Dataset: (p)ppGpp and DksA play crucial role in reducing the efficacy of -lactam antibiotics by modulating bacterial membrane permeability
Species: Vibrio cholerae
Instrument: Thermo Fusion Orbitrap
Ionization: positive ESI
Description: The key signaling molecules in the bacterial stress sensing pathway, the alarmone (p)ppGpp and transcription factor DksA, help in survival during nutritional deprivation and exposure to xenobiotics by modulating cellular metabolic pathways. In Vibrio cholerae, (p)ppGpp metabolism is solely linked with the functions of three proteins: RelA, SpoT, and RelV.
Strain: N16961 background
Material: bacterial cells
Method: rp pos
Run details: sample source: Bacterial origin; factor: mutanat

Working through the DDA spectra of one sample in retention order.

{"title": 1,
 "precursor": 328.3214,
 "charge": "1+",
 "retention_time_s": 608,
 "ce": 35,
 "ms2": [[86.0605,0.15,"C4H8NO+"],[100.0762,0.19,"C5H10NO+"],[310.3116,1.00,"C20H40NO+ (loss of H2O)"],[328.3224,0.30,"precursor"]]}
-> C20H42NO2+; most likely C20H41NO2 as [M+H]+. No structure assigned.

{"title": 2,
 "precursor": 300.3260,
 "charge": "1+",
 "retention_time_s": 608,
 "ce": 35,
 "ms2": [[55.0544,0.01,"C4H7+"],[57.0703,0.07,"C4H9+"],[58.0655,0.13,"C3H8N+"],[71.0858,0.02,"C5H11+"],[72.0811,0.02,"C4H10N+"],[73.9216,0.01],[76.0762,0.06,"C3H10NO+"],[112.9051,0.01],[204.7830,0.01],[246.7737,0.01],[282.3165,0.03,"C19H40N+ (loss of H2O)"],[283.2846,0.02],[300.3272,1.00,"precursor"]]}
-> C19H42NO+; most likely C19H41NO as [M+H]+. No structure assigned.

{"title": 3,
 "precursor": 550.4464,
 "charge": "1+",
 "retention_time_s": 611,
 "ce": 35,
 "ms2": [[57.0702,0.05,"C4H9+"],[67.0546,0.03,"C5H7+"],[69.0703,0.04,"C5H9+"],[70.0655,0.03,"C4H8N+"],[71.0859,0.04,"C5H11+"],[81.0703,0.04,"C6H9+"],[83.0860,0.04,"C6H11+"],[85.0289,0.02,"C4H5O2+"],[88.0761,0.06,"C4H10NO+"],[95.0860,0.06,"C7H11+"],[99.0445,0.04,"C5H7O2+"],[102.0918,0.05,"C5H12NO+"],[128.0472,0.03],[175.1122,0.02,"C12H15O+"],[256.2643,0.58,"C16H34NO+"],[265.1445,0.04,"C15H21O4+"],[321.2071,0.11,"C19H29O4+"],[532.4380,0.03,"C33H58NO4+ (loss of H2O)"],[550.4490,1.00,"precursor"]]}
-> Tentative composition C33H60NO5+.

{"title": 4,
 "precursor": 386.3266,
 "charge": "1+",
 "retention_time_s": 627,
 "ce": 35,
 "ms2": [[57.0703,0.17,"C4H9+"],[67.0545,0.07,"C5H7+"],[69.0701,0.08,"C5H9+"],[71.0858,0.11,"C5H11+"],[81.0701,0.10,"C6H9+"],[83.0859,0.06,"C6H11+"],[85.1015,0.08,"C6H13+"],[95.0859,0.06,"C7H11+"],[97.1015,0.05,"C7H13+"],[109.1014,0.04,"C8H13+"],[112.0762,0.37,"C6H10NO+"],[130.0869,0.31,"C6H12NO2+"],[170.9145,0.05],[195.9466,0.05],[213.9572,0.10],[226.9404,0.04],[283.2643,1.00,"C18H35O2+ (loss of C4H9NO2)"],[337.1838,0.05],[340.3488,0.05],[368.3174,0.93,"C22H42NO3+ (loss of H2O)"],[386.3281,0.26,"precursor"]]}
-> Ion formula C22H44NO4+; adduct and structure open.

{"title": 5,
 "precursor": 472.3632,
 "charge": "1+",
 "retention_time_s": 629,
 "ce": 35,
 "ms2": [[55.0545,0.08,"C4H7+"],[69.0702,0.10,"C5H9+"],[76.0397,1.00,"C2H6NO2+"],[81.0703,0.12,"C6H9+"],[83.0860,0.18,"C6H11+"],[88.0760,0.10,"C4H10NO+"],[93.0703,0.05,"C7H9+"],[95.0859,0.06,"C7H11+"],[97.0650,0.07,"C6H9O+"],[97.1017,0.18,"C7H13+"],[107.0861,0.13,"C8H11+"],[111.0808,0.05,"C7H11O+"],[121.1015,0.10,"C9H13+"],[125.0964,0.05,"C8H13O+"],[163.1488,0.46,"C12H19+"],[181.1593,0.52,"C12H21O+"],[199.1699,0.43,"C12H23O2+"],[256.1915,0.06,"C14H26NO3+"],[274.2022,0.05,"C14H28NO4+ (loss of C12H22O2)"],[472.3645,0.15,"precursor"]]}
-> Tentative composition C26H50NO6+.

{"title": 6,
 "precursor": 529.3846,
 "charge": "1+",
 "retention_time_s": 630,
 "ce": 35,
 "ms2": [[69.0703,0.09,"C5H9+"],[76.0397,0.90,"C2H6NO2+"],[83.0858,0.09,"C6H11+"],[87.0556,0.14,"C3H7N2O+"],[89.0600,0.18],[107.0864,0.08,"C8H11+"],[115.0507,0.21,"C4H7N2O2+"],[133.0612,1.00,"C4H9N2O3+"],[133.0863,0.14],[163.1487,0.20,"C12H19+"],[181.1592,0.49,"C12H21O+"],[199.1702,0.17,"C12H23O2+"],[210.1861,0.14,"C13H24NO+"],[238.1810,0.54,"C14H24NO2+"],[256.2643,0.24,"C16H34NO+"],[313.2133,0.16,"C16H29N2O4+"],[371.2293,0.08],[496.7174,0.08],[512.3895,0.09],[529.3814,0.49,"precursor"]]}
-> C28H53N2O7+; most likely C28H52N2O7 as [M+H]+. No structure assigned. Class: Carboxylic acids and derivatives.

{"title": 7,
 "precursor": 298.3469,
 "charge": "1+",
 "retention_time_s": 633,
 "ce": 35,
 "ms2": [[57.0702,0.07,"C4H9+"],[71.0858,0.03,"C5H11+"],[85.1016,0.01,"C6H13+"],[95.0859,0.01],[127.8747,0.01],[270.9577,0.01],[296.2608,0.01],[298.3479,1.00,"precursor"]]}
-> Ion formula C20H44N+; adduct and structure open.

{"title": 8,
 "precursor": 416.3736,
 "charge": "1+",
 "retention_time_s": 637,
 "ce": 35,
 "ms2": [[56.0132,0.04,"C2H2NO+"],[57.0701,0.07,"C4H9+"],[70.0656,0.18,"C4H8N+"],[71.0858,0.04,"C5H11+"],[71.1037,0.04],[88.0760,0.16,"C4H10NO+"],[114.0916,0.07,"C6H12NO+"],[132.1024,0.64,"C6H14NO2+"],[149.9939,0.07],[150.0050,0.06],[150.1133,0.07,"C6H16NO3+"],[195.9363,0.04],[237.0793,0.05],[311.2953,0.49,"C20H39O2+ (loss of C4H11NO2)"],[336.2699,0.04],[354.3379,0.05,"C22H44NO2+ (loss of C2H6O2)"],[416.3750,1.00,"precursor"]]}
-> Ion formula C24H50NO4+; adduct and structure open. Class: Fatty Acyls.

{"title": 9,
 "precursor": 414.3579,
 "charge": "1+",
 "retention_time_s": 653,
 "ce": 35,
 "ms2": [[57.0700,0.08,"C4H9+"],[71.0857,0.09,"C5H11+"],[85.1015,0.05,"C6H13+"],[89.0602,0.07],[93.0702,0.05,"C7H9+"],[112.0762,0.41,"C6H10NO+"],[121.0651,0.11,"C8H9O+"],[130.0868,0.27,"C6H12NO2+"],[149.9776,0.05],[149.9949,0.05],[165.0919,0.05,"C10H13O2+"],[271.1554,0.22],[311.2957,0.96,"C20H39O2+ (loss of C4H9NO2)"],[396.3488,1.00,"C24H46NO3+ (loss of H2O)"],[414.3595,0.22,"precursor"]]}
-> Ion formula C24H48NO4+; adduct and structure open.

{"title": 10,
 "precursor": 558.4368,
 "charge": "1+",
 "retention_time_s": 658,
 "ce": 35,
 "ms2": [[70.0655,0.05],[88.0762,0.11],[89.0602,0.03],[102.0917,0.08],[256.2644,0.79,"C16H34NO+"],[558.4393,1.00,"precursor"]]}
-> Precursor ion composition C31H60NO7+; no structure assigned.

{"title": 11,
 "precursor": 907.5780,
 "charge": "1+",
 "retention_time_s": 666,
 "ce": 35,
 "ms2": [[62.0604,0.15,"C2H8NO+"],[155.0109,0.05,"C3H8O5P+"],[282.2802,0.07,"C18H36NO+"],[313.2750,1.00,"C19H37O3+"],[393.2415,0.07],[436.2841,0.48,"C21H43NO6P+"],[454.2946,0.97,"C21H45NO7P+"]]}
-> Ion formula C42H89N2O14P2+; adduct and structure open.

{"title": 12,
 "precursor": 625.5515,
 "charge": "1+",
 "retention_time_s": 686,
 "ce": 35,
 "ms2": [[69.0703,0.04,"C5H9+"],[70.0656,0.61,"C4H8N+"],[71.0860,0.04,"C5H11+"],[83.0860,0.04,"C6H11+"],[88.0762,0.09,"C4H10NO+"],[97.1017,0.05,"C7H13+"],[102.0919,0.08,"C5H12NO+"],[115.0872,1.00,"C5H11N2O+"],[116.0712,0.12,"C5H10NO2+"],[237.2222,0.05,"C16H29O+"],[311.2957,0.38,"C20H39O2+"],[312.2992,0.22],[333.2914,0.09,"C21H37N2O+"],[340.3588,0.45,"C22H46NO+"],[341.3623,0.29],[351.3021,0.36,"C21H39N2O2+"],[352.2860,0.09,"C21H38NO3+"],[369.3127,0.22,"C21H41N2O3+"],[607.5437,0.09,"C37H71N2O4+ (loss of H2O)"],[625.5547,0.72,"precursor"]]}
-> C37H73N2O5+; most likely C37H72N2O5 as [M+H]+. No structure assigned. Class: Carboxylic acids and derivatives.
Chance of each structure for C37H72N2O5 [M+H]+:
CCCCCCCCCCCCCCCC(=O)OC(CCCCCCCCCCCCC)CC(=O)NC(CCCN)C(=O)O (0.48)
CCCCCCCCCCCCCCCC(=O)OC(CCCCCCCC)CCCCCCC(=O)NC(CCCN)C(=O)O (0.10)
something else (0.42)

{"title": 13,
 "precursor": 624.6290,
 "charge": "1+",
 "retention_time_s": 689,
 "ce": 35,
 "ms2": [[70.0655,0.05,"C4H8N+"],[71.0859,0.02,"C5H11+"],[88.0762,0.07,"C4H10NO+"],[102.0918,0.06,"C5H12NO+"],[115.0871,0.03],[311.2957,0.51,"C20H39O2+"],[340.3588,0.60,"C22H46NO+"],[358.3694,0.05,"C22H48NO2+"],[624.6315,1.00,"precursor"]]}
-> Ion formula C40H82NO3+; adduct and structure open.
